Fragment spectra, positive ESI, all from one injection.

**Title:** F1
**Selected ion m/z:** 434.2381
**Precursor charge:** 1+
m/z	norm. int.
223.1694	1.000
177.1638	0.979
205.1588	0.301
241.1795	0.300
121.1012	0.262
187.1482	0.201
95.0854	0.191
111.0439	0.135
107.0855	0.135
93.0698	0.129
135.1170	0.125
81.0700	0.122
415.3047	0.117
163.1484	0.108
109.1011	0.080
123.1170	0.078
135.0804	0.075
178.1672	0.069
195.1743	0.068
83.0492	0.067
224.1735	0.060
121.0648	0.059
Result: Ion C20H36NO9+, likely [M+NH4]+ of C20H32O9; structure open. (p = 0.95). Retention time: 275 s.
Peak formulas, by exact mass: 81.0700 C6H9+; 83.0492 C5H7O+; 93.0698 C7H9+; 95.0854 C7H11+; 107.0855 C8H11+; 109.1011 C8H13+; 111.0439 C6H7O2+; 121.0648 C8H9O+; 121.1012 C9H13+; 123.1170 C9H15+; 135.0804 C9H11O+; 135.1170 C10H15+; 163.1484 C12H19+; 177.1638 C13H21+; 187.1482 C14H19+; 195.1743 C13H23O+; 205.1588 C14H21O+; 223.1694 C14H23O2+; 241.1795 C14H25O3+

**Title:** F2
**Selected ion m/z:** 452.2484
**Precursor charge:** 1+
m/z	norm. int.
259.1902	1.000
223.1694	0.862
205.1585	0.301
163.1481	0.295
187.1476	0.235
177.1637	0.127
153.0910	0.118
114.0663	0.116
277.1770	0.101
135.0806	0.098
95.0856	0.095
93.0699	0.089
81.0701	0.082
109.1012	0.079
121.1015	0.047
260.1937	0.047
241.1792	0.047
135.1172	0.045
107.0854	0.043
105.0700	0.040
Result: Ion C20H38NO10+, likely [M+NH4]+ of C20H34O10; structure open. Likely class: Fatty Acyls. (p = 0.98). Retention time: 276 s.
Peak formulas, by exact mass: 81.0701 C6H9+; 93.0699 C7H9+; 95.0856 C7H11+; 105.0700 C8H9+; 107.0854 C8H11+; 109.1012 C8H13+; 121.1015 C9H13+; 135.0806 C9H11O+; 135.1172 C10H15+; 153.0910 C9H13O2+; 163.1481 C12H19+; 177.1637 C13H21+; 187.1476 C14H19+; 205.1585 C14H21O+; 223.1694 C14H23O2+; 241.1792 C14H25O3+; 259.1902 C14H27O4+

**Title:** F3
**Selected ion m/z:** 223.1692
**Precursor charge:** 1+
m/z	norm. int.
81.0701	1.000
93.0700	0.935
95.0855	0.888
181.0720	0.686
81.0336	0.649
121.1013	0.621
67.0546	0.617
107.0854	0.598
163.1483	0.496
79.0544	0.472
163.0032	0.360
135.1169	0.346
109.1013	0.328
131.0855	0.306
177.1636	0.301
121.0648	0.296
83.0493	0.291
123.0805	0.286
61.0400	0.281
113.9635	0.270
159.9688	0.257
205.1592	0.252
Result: Ion formula C14H23O2+; adduct and structure open. (p = 1.00) May be an in-source fragment of F1. Retention time: 276 s.
Peak formulas, by exact mass: 67.0546 C5H7+; 79.0544 C6H7+; 81.0336 C5H5O+; 81.0701 C6H9+; 83.0493 C5H7O+; 93.0700 C7H9+; 95.0855 C7H11+; 107.0854 C8H11+; 109.1013 C8H13+; 121.0648 C8H9O+; 121.1013 C9H13+; 123.0805 C8H11O+; 135.1169 C10H15+ loss of C4H8O2; 163.1483 C12H19+ loss of C2H4O2; 177.1636 C13H21+ loss of CH2O2; 205.1592 C14H21O+ loss of H2O

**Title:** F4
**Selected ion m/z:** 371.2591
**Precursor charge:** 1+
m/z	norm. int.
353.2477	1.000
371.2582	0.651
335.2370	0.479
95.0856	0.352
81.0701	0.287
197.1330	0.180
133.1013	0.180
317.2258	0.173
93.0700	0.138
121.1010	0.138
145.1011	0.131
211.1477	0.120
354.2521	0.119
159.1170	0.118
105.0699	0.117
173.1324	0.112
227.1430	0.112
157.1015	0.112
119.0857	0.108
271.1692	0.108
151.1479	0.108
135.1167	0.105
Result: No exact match. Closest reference: Deoxycholic acid, CC(CCC(=O)O)C1CCC2C3CCC4CC(O)CCC4(C)C3CC(O)C12C ([M+H-H2O]+ 375.2894), shifted by -4.0313 (-H4). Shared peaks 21, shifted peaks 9. That gives C24H35O3+. The scaffold is a hypothesis. Retention time: 276 s.
Peak formulas, by exact mass: 81.0701 C6H9+; 93.0700 C7H9+; 95.0856 C7H11+; 105.0699 C8H9+; 119.0857 C9H11+; 121.1010 C9H13+; 133.1013 C10H13+; 135.1167 C10H15+; 145.1011 C11H13+; 157.1015 C12H13+; 159.1170 C12H15+; 173.1324 C13H17+; 197.1330 C15H17+; 211.1477 C16H19+; 271.1692 C18H23O2+; 317.2258 C24H29+ loss of 3 H2O; 335.2370 C24H31O+ loss of 2 H2O; 353.2477 C24H33O2+ loss of H2O; 371.2582 C24H35O3+ precursor

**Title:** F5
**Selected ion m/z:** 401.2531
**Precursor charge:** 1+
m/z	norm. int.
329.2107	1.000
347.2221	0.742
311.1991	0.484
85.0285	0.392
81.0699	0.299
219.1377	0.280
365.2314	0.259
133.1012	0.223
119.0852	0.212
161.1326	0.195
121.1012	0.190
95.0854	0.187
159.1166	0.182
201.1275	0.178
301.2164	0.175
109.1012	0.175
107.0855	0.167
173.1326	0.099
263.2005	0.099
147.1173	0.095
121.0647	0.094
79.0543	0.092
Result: Ion C21H37O7+, likely [M+H]+ of C21H36O7; structure open. (p = 0.98). Retention time: 277 s.
Peak formulas, by exact mass: 79.0543 C6H7+; 81.0699 C6H9+; 85.0285 C4H5O2+; 95.0854 C7H11+; 107.0855 C8H11+; 109.1012 C8H13+; 119.0852 C9H11+; 121.0647 C8H9O+; 121.1012 C9H13+; 133.1012 C10H13+; 147.1173 C11H15+; 159.1166 C12H15+; 161.1326 C12H17+; 173.1326 C13H17+; 201.1275 C14H17O+; 219.1377 C14H19O2+; 263.2005 C17H27O2+; 301.2164 C20H29O2+; 311.1991 C21H27O2+ loss of H10O5; 329.2107 C21H29O3+ loss of H8O4; 347.2221 C21H31O4+ loss of 3 H2O; 365.2314 C21H33O5+ loss of 2 H2O

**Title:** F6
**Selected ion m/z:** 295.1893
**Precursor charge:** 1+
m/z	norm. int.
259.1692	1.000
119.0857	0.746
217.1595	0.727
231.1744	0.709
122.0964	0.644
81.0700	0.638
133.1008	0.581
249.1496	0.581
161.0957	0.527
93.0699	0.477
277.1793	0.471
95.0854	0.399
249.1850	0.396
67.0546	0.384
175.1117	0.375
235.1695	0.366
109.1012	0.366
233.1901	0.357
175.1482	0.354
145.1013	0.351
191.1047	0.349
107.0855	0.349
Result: Ion formula C17H27O4+; adduct and structure open. (p = 0.96). Retention time: 277 s.
Peak formulas, by exact mass: 67.0546 C5H7+; 81.0700 C6H9+; 93.0699 C7H9+; 95.0854 C7H11+; 107.0855 C8H11+; 109.1012 C8H13+; 119.0857 C9H11+; 133.1008 C10H13+; 145.1013 C11H13+; 161.0957 C11H13O+; 175.1117 C12H15O+; 175.1482 C13H19+; 217.1595 C15H21O+ loss of C2H6O3; 231.1744 C16H23O+ loss of CH2O2 + H2O; 233.1901 C16H25O+ loss of CH2O3; 235.1695 C15H23O2+ loss of C2H4O2; 249.1850 C16H25O2+ loss of CH2O2; 259.1692 C17H23O2+ loss of 2 H2O; 277.1793 C17H25O3+ loss of H2O

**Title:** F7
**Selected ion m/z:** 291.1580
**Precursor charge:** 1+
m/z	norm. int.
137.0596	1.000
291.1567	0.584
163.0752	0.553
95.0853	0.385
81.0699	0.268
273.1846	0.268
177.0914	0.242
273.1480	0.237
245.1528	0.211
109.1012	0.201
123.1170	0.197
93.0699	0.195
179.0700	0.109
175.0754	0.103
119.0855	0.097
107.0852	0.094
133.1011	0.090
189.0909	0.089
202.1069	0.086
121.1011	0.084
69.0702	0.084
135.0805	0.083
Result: Ion formula C15H24NaO4+; adduct and structure open. This ion alone may not settle the call. (p = 0.91). Retention time: 277 s.
Peak formulas, by exact mass: 69.0702 C5H9+; 81.0699 C6H9+; 93.0699 C7H9+; 95.0853 C7H11+; 107.0852 C8H11+; 109.1012 C8H13+; 119.0855 C9H11+; 121.1011 C9H13+; 123.1170 C9H15+; 133.1011 C10H13+; 135.0805 C9H11O+; 137.0596 C8H9O2+; 163.0752 C10H11O2+; 177.0914 C11H13O2+; 179.0700 C10H11O3+; 189.0909 C12H13O2+; 291.1567 C15H24NaO4+ precursor

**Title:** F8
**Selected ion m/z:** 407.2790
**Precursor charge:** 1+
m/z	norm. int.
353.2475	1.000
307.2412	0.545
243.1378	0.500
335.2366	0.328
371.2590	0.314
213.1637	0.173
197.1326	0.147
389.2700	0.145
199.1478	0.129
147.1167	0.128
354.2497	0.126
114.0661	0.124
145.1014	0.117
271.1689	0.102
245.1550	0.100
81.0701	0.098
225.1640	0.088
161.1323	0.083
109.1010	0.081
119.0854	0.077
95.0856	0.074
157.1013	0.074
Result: [M+H]+, C24H38O5, C12CC(O)CCC1(C)C1CC(=O)C3(C)C(C(C)CCC(=O)O)CCC3C1C(O)C2, 3-alpha-7-beta-12-keto [level 2]. Class: Lipids and lipid-like molecules > Steroids and steroid derivatives. Retention time: 278 s.
Peak formulas, by exact mass: 81.0701 C6H9+; 95.0856 C7H11+; 109.1010 C8H13+; 119.0854 C9H11+; 145.1014 C11H13+; 147.1167 C11H15+; 157.1013 C12H13+; 161.1323 C12H17+; 197.1326 C15H17+; 199.1478 C15H19+; 213.1637 C16H21+; 307.2412 C23H31+; 335.2366 C24H31O+ loss of H8O4; 353.2475 C24H33O2+ loss of 3 H2O; 371.2590 C24H35O3+ loss of 2 H2O; 389.2700 C24H37O4+ loss of H2O

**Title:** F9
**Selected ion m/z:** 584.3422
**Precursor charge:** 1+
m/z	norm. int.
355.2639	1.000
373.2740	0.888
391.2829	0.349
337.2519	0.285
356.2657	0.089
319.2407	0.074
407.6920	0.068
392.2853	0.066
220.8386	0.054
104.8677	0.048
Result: Ion C30H50NO10+, likely [M+NH4]+ of C30H46O10; structure open. Likely class: Steroids and steroid derivatives. (p = 0.98). Retention time: 279 s.
Peak formulas, by exact mass: 319.2407 C24H31+; 355.2639 C24H35O2+; 373.2740 C24H37O3+; 391.2829 C24H39O4+

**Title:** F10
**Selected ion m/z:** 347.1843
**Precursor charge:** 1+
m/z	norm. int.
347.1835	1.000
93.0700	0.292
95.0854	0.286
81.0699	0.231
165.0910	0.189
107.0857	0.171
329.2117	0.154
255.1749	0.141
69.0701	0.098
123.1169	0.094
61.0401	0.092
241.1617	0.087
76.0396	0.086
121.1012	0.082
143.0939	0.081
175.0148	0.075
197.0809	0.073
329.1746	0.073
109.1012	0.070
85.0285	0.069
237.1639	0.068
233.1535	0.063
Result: Ion formula C20H27O5+; adduct and structure open. (p = 0.96). Retention time: 279 s.
Peak formulas, by exact mass: 69.0701 C5H9+; 81.0699 C6H9+; 85.0285 C4H5O2+; 93.0700 C7H9+; 95.0854 C7H11+; 107.0857 C8H11+; 109.1012 C8H13+; 121.1012 C9H13+; 123.1169 C9H15+; 165.0910 C10H13O2+; 197.0809 C10H13O4+; 233.1535 C15H21O2+; 237.1639 C18H21+; 255.1749 C18H23O+ loss of C2H4O4; 329.1746 C20H25O4+ loss of H2O; 347.1835 C20H27O5+ precursor

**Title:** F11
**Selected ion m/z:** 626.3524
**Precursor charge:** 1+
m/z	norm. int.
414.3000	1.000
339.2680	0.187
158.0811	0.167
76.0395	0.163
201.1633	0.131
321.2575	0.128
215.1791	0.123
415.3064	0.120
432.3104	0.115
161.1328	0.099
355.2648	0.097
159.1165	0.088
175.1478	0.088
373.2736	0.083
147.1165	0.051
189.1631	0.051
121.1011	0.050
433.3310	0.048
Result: Ion C32H52NO11+, likely [M+H]+ of C32H51NO11; structure open. Likely class: Steroids and steroid derivatives. (p = 0.95). Retention time: 280 s.
Peak formulas, by exact mass: 76.0395 C2H6NO2+; 121.1011 C9H13+; 147.1165 C11H15+; 158.0811 C7H12NO3+; 159.1165 C12H15+; 161.1328 C12H17+; 175.1478 C13H19+; 189.1631 C14H21+; 201.1633 C15H21+; 215.1791 C16H23+; 321.2575 C24H33+; 339.2680 C24H35O+; 373.2736 C24H37O3+; 414.3000 C26H40NO3+; 415.3064 C23H43O6+; 432.3104 C26H42NO4+; 433.3310 C27H45O4+
Candidates for C32H51NO11 [M+H]+, with the chance of each: 0.17 Glycochenodeoxycholic acid 3-glucuronide, CC(CCC(=O)NCC(=O)O)C1CCC2C3C(O)CC4CC(OC5OC(C(=O)O)C(O)C(O)C5O)CCC4(C)C3CCC12C; 0.12 CC(CCC(=O)NCC(=O)O)C1CCC2C3CCC4CC(OC5OC(C(=O)O)C(O)C(O)C5O)CCC4(C)C3CC(O)C12C (in silico); 0.71 other

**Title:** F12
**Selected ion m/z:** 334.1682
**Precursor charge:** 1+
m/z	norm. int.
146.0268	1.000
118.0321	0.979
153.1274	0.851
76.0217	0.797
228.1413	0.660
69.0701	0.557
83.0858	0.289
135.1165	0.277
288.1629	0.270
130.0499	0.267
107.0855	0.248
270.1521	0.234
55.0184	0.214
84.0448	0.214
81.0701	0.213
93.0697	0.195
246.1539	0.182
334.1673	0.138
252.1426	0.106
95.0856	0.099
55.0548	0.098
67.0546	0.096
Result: Ion C15H28NO5S+, likely [M+H]+ of C15H27NO5S; structure open. Likely class: Carboxylic acids and derivatives. (p = 0.99). Retention time: 280 s.
Peak formulas, by exact mass: 55.0184 C3H3O+; 55.0548 C4H7+; 67.0546 C5H7+; 69.0701 C5H9+; 76.0217 C2H6NS+; 81.0701 C6H9+; 83.0858 C6H11+; 84.0448 C4H6NO+; 93.0697 C7H9+; 95.0856 C7H11+; 107.0855 C8H11+; 118.0321 C4H8NOS+; 130.0499 C5H8NO3+; 135.1165 C10H15+; 146.0268 C5H8NO2S+; 153.1274 C10H17O+; 228.1413 C12H22NOS+; 252.1426 C14H22NOS+ loss of CH6O4; 270.1521 C14H24NO2S+ loss of CH2O2 + H2O; 288.1629 C14H26NO3S+ loss of CH2O2; 334.1673 C15H28NO5S+ precursor
Candidates for C15H27NO5S [M+H]+, with the chance of each: 0.11 CCCCCCCC(CC(=O)O)SCC(NC(C)=O)C(=O)O (in silico); 0.04 CCCCCCCC(O)CC(=O)SCC(NC(C)=O)C(=O)O (in silico); 0.85 other

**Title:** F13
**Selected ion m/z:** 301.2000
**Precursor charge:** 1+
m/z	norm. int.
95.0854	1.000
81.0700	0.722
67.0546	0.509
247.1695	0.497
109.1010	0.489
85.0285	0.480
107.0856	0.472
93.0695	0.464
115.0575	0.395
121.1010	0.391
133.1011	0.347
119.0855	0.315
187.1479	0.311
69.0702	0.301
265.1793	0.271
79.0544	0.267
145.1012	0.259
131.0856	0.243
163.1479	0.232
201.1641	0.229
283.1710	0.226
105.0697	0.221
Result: Ion formula probably C16H29O5+. (p = 0.61). Retention time: 281 s.
Peak formulas, by exact mass: 67.0546 C5H7+; 69.0702 C5H9+; 79.0544 C6H7+; 81.0700 C6H9+; 85.0285 C4H5O2+; 93.0695 C7H9+; 95.0854 C7H11+; 105.0697 C8H9+; 107.0856 C8H11+; 109.1010 C8H13+; 119.0855 C9H11+; 121.1010 C9H13+; 131.0856 C10H11+; 133.1011 C10H13+; 145.1012 C11H13+; 163.1479 C12H19+; 187.1479 C14H19+; 201.1641 C15H21+; 247.1695 C16H23O2+ loss of 3 H2O; 265.1793 C16H25O3+ loss of 2 H2O

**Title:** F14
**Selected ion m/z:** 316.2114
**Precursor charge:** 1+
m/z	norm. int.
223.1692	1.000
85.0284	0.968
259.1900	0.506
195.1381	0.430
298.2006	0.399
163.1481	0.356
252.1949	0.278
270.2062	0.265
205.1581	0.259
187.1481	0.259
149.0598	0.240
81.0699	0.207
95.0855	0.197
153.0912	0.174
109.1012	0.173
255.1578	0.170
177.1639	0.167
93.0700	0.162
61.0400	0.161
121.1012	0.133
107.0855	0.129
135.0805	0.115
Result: Lipid: CAR 9:1;O (C16H29NO5, [M+H]+). Retention time: 282 s.
Peak formulas, by exact mass: 81.0699 C6H9+; 85.0284 C4H5O2+; 93.0700 C7H9+; 95.0855 C7H11+; 107.0855 C8H11+; 109.1012 C8H13+; 121.1012 C9H13+; 135.0805 C9H11O+; 149.0598 C9H9O2+; 153.0912 C9H13O2+; 163.1481 C12H19+; 177.1639 C13H21+; 187.1481 C14H19+; 195.1381 C12H19O2+; 205.1581 C14H21O+; 223.1692 C14H23O2+ loss of C2H7NO3; 252.1949 C15H26NO2+ loss of CH2O2 + H2O; 259.1900 C14H27O4+ loss of C2H3NO; 270.2062 C15H28NO3+ loss of CH2O2; 298.2006 C16H28NO4+ loss of H2O

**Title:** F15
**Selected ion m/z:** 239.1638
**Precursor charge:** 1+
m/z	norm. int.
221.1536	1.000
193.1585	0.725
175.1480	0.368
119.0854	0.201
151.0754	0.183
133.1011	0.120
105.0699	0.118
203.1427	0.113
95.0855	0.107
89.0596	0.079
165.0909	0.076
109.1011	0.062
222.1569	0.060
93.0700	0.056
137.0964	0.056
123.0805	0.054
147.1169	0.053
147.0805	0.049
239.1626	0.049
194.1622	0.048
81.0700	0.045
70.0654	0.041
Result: C14H22O3, seen as [M+H]+. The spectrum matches 3,4-Dimethyl-5-pentyl-2-furanpropanoic acid, C(=O)(O)CCc1oc(CCCCC)c(C)c1C (MSI level 2). A positional isomer or stereoisomer could give the same spectrum. Retention time: 283 s.
Peak formulas, by exact mass: 81.0700 C6H9+; 93.0700 C7H9+; 95.0855 C7H11+; 105.0699 C8H9+; 109.1011 C8H13+; 119.0854 C9H11+; 123.0805 C8H11O+; 133.1011 C10H13+; 137.0964 C9H13O+; 147.1169 C11H15+ loss of C3H8O3; 151.0754 C9H11O2+ loss of C5H12O; 165.0909 C10H13O2+ loss of C4H10O; 175.1480 C13H19+ loss of CH2O2 + H2O; 193.1585 C13H21O+ loss of CH2O2; 203.1427 C14H19O+ loss of 2 H2O; 221.1536 C14H21O2+ loss of H2O; 239.1626 C14H23O3+ precursor

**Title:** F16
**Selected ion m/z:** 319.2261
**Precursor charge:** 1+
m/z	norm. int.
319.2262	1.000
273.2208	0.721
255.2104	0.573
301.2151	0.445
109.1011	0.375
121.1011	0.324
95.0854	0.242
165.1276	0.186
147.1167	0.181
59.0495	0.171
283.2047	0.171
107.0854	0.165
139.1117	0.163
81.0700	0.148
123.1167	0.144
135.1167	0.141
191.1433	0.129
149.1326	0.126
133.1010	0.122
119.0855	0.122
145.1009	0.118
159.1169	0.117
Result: Ion formula C20H31O3+; adduct and structure open. Likely class: Prenol lipids. (p = 1.00). Retention time: 284 s.
Peak formulas, by exact mass: 59.0495 C3H7O+; 81.0700 C6H9+; 95.0854 C7H11+; 107.0854 C8H11+; 109.1011 C8H13+; 119.0855 C9H11+; 121.1011 C9H13+; 123.1167 C9H15+; 133.1010 C10H13+; 135.1167 C10H15+; 139.1117 C9H15O+; 145.1009 C11H13+; 147.1167 C11H15+; 149.1326 C11H17+; 159.1169 C12H15+; 165.1276 C11H17O+; 191.1433 C13H19O+; 255.2104 C19H27+ loss of CH2O2 + H2O; 273.2208 C19H29O+ loss of CH2O2; 283.2047 C20H27O+ loss of 2 H2O; 301.2151 C20H29O2+ loss of H2O; 319.2262 C20H31O3+ precursor

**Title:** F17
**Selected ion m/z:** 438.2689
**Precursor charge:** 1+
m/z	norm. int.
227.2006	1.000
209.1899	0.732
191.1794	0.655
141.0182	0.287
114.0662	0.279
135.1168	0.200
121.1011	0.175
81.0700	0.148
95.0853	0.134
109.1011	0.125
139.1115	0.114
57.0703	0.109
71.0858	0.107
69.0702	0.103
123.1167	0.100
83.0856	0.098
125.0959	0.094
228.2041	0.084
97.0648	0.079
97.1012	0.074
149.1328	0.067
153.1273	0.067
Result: Ion C20H40NO9+, likely [M+NH4]+ of C20H36O9; structure open. Likely class: Fatty Acyls. (p = 0.99). Retention time: 285 s.
Peak formulas, by exact mass: 57.0703 C4H9+; 69.0702 C5H9+; 71.0858 C5H11+; 81.0700 C6H9+; 83.0856 C6H11+; 95.0853 C7H11+; 97.0648 C6H9O+; 97.1012 C7H13+; 109.1011 C8H13+; 121.1011 C9H13+; 123.1167 C9H15+; 125.0959 C8H13O+; 135.1168 C10H15+; 139.1115 C9H15O+; 141.0182 C6H5O4+; 149.1328 C11H17+; 153.1273 C10H17O+; 191.1794 C14H23+; 209.1899 C14H25O+; 227.2006 C14H27O2+

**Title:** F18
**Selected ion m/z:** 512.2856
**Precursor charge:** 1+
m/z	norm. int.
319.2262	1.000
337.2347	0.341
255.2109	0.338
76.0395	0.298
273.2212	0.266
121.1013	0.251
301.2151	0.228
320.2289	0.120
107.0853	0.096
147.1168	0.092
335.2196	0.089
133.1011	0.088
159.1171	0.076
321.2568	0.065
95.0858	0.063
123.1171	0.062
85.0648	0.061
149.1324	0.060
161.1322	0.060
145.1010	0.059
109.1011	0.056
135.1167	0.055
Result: Ion formula C26H42NO9+; adduct and structure open. (p = 0.91). Retention time: 287 s.
Peak formulas, by exact mass: 85.0648 C5H9O+; 95.0858 C7H11+; 107.0853 C8H11+; 109.1011 C8H13+; 121.1013 C9H13+; 123.1171 C9H15+; 133.1011 C10H13+; 135.1167 C10H15+; 145.1010 C11H13+; 147.1168 C11H15+; 149.1324 C11H17+; 159.1171 C12H15+; 161.1322 C12H17+; 255.2109 C19H27+; 273.2212 C19H29O+; 301.2151 C20H29O2+; 319.2262 C20H31O3+; 321.2568 C24H33+

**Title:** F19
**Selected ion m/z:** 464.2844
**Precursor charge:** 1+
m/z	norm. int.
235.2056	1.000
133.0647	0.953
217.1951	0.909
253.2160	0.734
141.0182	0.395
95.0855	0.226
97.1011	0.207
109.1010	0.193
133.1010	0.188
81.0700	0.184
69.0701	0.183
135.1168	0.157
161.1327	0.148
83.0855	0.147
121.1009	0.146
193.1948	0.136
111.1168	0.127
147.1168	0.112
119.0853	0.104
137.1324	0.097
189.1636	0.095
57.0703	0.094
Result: Ion C22H42NO9+, likely [M+NH4]+ of C22H38O9; structure open. (p = 0.92). Retention time: 287 s.
Peak formulas, by exact mass: 57.0703 C4H9+; 69.0701 C5H9+; 81.0700 C6H9+; 83.0855 C6H11+; 95.0855 C7H11+; 97.1011 C7H13+; 109.1010 C8H13+; 111.1168 C8H15+; 119.0853 C9H11+; 121.1009 C9H13+; 133.0647 C9H9O+; 133.1010 C10H13+; 135.1168 C10H15+; 137.1324 C10H17+; 141.0182 C6H5O4+; 147.1168 C11H15+; 161.1327 C12H17+; 189.1636 C14H21+; 193.1948 C14H25+; 217.1951 C16H25+; 235.2056 C16H27O+; 253.2160 C16H29O2+

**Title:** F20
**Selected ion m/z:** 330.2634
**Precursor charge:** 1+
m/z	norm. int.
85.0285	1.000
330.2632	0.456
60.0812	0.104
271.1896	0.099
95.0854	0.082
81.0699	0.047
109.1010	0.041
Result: CAR 11:0, C18H35NO4, [M+H]+; acylcarnitine by its class-specific fragments. Retention time: 287 s.
Peak formulas, by exact mass: 60.0812 C3H10N+; 81.0699 C6H9+; 85.0285 C4H5O2+; 95.0854 C7H11+; 109.1010 C8H13+; 271.1896 C15H27O4+ loss of C3H9N; 330.2632 C18H36NO4+ precursor

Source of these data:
Organism or sample type: Homo sapiens
Mass spectrometer: Q Exactive
Study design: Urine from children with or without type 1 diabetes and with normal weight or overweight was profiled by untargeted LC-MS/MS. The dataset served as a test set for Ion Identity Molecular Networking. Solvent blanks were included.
Method: C18 RP-UHPLC, positive mode, Q Exactive
Material: urine
Project: IIN - Seed Urine Data
Tags: Urine, Diabetes, Human
Repository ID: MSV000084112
